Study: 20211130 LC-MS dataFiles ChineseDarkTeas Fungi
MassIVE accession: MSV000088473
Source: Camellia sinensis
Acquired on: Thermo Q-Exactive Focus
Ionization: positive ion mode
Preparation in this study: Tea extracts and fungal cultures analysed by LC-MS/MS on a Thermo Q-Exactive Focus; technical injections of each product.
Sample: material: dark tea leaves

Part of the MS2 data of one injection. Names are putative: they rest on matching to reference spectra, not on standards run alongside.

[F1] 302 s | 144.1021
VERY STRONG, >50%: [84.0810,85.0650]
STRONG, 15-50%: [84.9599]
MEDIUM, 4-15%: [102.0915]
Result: Main product ions: 102.0915 C5H12NO+, 85.0650 C5H9O+, 84.0810 C5H10N+. Composition C7H14NO2+; not identified further. (p = 1.00)

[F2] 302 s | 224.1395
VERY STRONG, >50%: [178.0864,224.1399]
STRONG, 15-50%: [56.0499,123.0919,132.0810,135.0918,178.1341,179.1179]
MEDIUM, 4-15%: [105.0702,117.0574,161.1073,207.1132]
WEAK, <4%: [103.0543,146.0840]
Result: Main product ions: 178.1341 C10H16N3+, 178.0864 C10H12NO2+, 135.0918 C8H11N2+, 123.0919 C7H11N2+. Ion C11H18N3O2+, likely [M+H]+ of C11H17N3O2; structure open. Class: Carboxylic acids and derivatives. (p = 0.87)

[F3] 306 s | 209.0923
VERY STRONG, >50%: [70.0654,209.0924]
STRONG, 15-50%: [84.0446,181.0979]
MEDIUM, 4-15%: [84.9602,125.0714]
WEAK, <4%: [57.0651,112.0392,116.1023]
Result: Fragment formulas: 181.0979 C9H13N2O2+, 84.0446 C4H6NO+, 70.0654 C4H8N+. Composition C10H13N2O3+; not identified further. Class: Carboxylic acids and derivatives. (p = 1.00)

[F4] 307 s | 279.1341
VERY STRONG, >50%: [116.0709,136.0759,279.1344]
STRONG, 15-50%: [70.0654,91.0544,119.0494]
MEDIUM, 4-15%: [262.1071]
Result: tyrosyl-proline, C14H18N2O4, [M+H]+, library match (level 2). SMILES NC(Cc1ccc(O)cc1)C(=O)N1CCCC1C(=O)O

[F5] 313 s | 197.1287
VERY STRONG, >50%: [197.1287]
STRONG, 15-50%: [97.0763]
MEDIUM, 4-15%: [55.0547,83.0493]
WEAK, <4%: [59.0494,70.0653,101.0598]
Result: Composition C10H17N2O2+; not identified further. (p = 0.99)

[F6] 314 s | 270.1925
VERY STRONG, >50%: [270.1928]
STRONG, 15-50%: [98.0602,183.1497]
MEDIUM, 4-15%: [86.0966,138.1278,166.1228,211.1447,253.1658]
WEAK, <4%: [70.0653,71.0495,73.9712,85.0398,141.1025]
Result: Ion C12H24N5O2+, likely [M+H]+ of C12H23N5O2; structure open. Class: Carboxylic acids and derivatives. (p = 0.99).
Possible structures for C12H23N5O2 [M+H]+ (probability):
  cyclo(L-Leu-Arg), CC(C)CC1NC(=O)C(CCCNC(=N)N)NC1=O 0.44
  CCC(C)C1NC(=O)C(CCCNC(=N)N)NC1=O (in silico) 0.07
  not listed 0.49

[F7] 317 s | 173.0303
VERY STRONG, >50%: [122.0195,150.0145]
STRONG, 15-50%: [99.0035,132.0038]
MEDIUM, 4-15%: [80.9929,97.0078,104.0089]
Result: Unknown.

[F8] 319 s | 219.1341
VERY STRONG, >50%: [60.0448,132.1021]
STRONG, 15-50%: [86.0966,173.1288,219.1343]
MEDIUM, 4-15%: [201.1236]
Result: Serylleucine, C9H18N2O4, [M+H]+, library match (level 2). SMILES CC(C)CC(NC(=O)C(N)CO)C(=O)O No standard was run, so an isomer is possible.

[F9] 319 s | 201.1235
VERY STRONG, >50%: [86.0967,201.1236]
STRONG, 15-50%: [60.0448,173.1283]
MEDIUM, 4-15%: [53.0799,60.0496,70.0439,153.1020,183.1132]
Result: Composition C9H17N2O3+; not identified further. Possibly formed in the source. (p = 1.00)

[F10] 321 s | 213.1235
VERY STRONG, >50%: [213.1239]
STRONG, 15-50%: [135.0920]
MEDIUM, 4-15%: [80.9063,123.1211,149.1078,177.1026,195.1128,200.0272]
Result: Ion C10H17N2O3+, likely [M+H]+ of C10H16N2O3; structure open. Class: Diazines. (p = 0.94).
Possible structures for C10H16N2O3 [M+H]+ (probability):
  Cc1cnc(C)c(CC(O)C(O)CO)n1 (in silico) 0.08
  4-(5,6-dimethylpyrazin-2-yl)butane-1,2,3-triol, Cc1ncc(CC(O)C(O)CO)nc1C 0.07
  Cc1cnc(CC(O)C(O)CO)c(C)n1 (in silico) 0.04
  not listed 0.81

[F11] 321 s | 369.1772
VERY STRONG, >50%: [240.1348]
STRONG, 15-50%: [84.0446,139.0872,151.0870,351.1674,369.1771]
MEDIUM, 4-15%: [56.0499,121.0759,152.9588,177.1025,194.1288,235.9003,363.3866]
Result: Tentative composition C16H25N4O6+. (p = 0.79)

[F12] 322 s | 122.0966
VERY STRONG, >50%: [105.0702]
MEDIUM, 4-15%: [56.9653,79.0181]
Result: Composition C8H12N+; not identified further. (p = 1.00)

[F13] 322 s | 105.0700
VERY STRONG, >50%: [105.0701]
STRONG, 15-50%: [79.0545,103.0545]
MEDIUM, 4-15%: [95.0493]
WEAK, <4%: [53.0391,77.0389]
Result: Composition C8H9+; not identified further. (p = 1.00)

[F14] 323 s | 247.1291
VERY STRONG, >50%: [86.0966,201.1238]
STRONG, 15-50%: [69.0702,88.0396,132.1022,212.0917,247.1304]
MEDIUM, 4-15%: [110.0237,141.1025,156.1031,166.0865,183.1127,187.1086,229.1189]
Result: Ion C10H19N2O5+, likely [M+H]+ of C10H18N2O5; structure open. (p = 0.92).
Possible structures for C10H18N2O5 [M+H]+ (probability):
  beta-Aspartylleucine, CC(C)CC(NC(=O)CC(N)C(=O)O)C(=O)O 0.43
  Asp-Ile, CCC(C)C(NC(=O)C(N)CC(=O)O)C(=O)O 0.03
  not listed 0.54

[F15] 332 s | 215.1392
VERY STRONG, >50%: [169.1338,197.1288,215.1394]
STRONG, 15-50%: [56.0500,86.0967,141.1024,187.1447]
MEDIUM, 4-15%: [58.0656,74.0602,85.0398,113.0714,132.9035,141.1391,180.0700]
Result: Assigned ions: 197.1288 C10H17N2O2+, 169.1338 C9H17N2O+, 141.1024 C7H13N2O+, 86.0967 C5H12N+. Ion C10H19N2O3+, likely [M+H]+ of C10H18N2O3; structure open. (p = 0.96).
Possible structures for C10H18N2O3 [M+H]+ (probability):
  CC(C)CC1NC(=O)C(C(C)O)NC1=O 0.20
  3-butan-2-yl-6-(1-hydroxyethyl)piperazine-2,5-dione, CCC(C)C1NC(=O)C(C(C)O)NC1=O (in silico) 0.08
  not listed 0.72

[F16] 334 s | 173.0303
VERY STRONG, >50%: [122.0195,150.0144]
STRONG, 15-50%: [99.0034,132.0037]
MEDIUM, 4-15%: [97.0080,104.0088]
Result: Unassigned.

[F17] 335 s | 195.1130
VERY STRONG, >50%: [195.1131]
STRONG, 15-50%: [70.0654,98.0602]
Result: Composition C10H15N2O2+; not identified further. Class: Carboxylic acids and derivatives. (p = 0.99)

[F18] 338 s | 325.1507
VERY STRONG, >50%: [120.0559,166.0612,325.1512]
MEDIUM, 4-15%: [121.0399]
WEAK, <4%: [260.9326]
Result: Best formula C14H20N4O5 as [M+H]+; not identified further.
